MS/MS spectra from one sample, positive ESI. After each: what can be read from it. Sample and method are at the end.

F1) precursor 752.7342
strong (>30%): 369.352 [C27H45+]
medium (5-30%): 752.730 [C51H94NO2+ precursor]
weak (<5%): 734.741 735.706 161.132 [C12H17+] 147.115 [C11H15+] 257.226 [C19H29+] 287.271 [C21H35+] 481.421 203.179 [C15H23+]
Identity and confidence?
[M+NH4]+ of C51H90O2. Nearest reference: CE 24:1; the fit is partial. Compound class: cholesteryl ester. Observed at 12.0 min.

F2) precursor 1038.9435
strong (>30%): 1038.947 [C67H124NO6+ precursor]
medium (5-30%): 687.630 [C45H83O4+] 655.568 [C43H75O4+] 739.661 [C49H87O4+] 1021.920 [C67H121O6+ (loss of NH3)]
weak (<5%): 715.663 [C47H87O4+] 713.645 [C47H85O4+] 627.535 [C41H71O4+] 1003.906 [C67H119O5+ (loss of H2O + NH3)] 629.551 [C41H73O4+]
Identity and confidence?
C67H124NO6+; most likely C67H120O6 as [M+NH4]+. No structure assigned. Class: Glycerolipids. Observed at 11.4 min.

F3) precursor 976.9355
strong (>30%): 976.929 [C62H122NO6+ precursor]
medium (5-30%): 677.646 [C44H85O4+] 703.661 [C46H87O4+] 705.678 [C46H89O4+] 577.521 [C37H69O4+] 563.504 [C36H67O4+]
weak (<5%): 691.663 [C45H87O4+] 549.486 [C35H65O4+] 689.645 [C45H85O4+] 717.674 [C47H89O4+]
What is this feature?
C62H122NO6+; most likely C62H118O6 as [M+NH4]+. No structure assigned. Class: Glycerolipids. Observed at 11.7 min.

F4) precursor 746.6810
strong (>30%): 369.353 [C27H45+] 746.683 [C51H88NO2+ precursor]
medium (5-30%): 605.548 184.072 367.337 [C27H43+]
weak (<5%): 147.118 257.227 161.134 233.224 729.672
Annotation?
[M+NH4]+ of CE 24:4, C51H84O2 (rule-based lipid annotation). Observed at 11.1 min.

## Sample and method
Run type: pooled QC
Method: QTOF positive mode
Study: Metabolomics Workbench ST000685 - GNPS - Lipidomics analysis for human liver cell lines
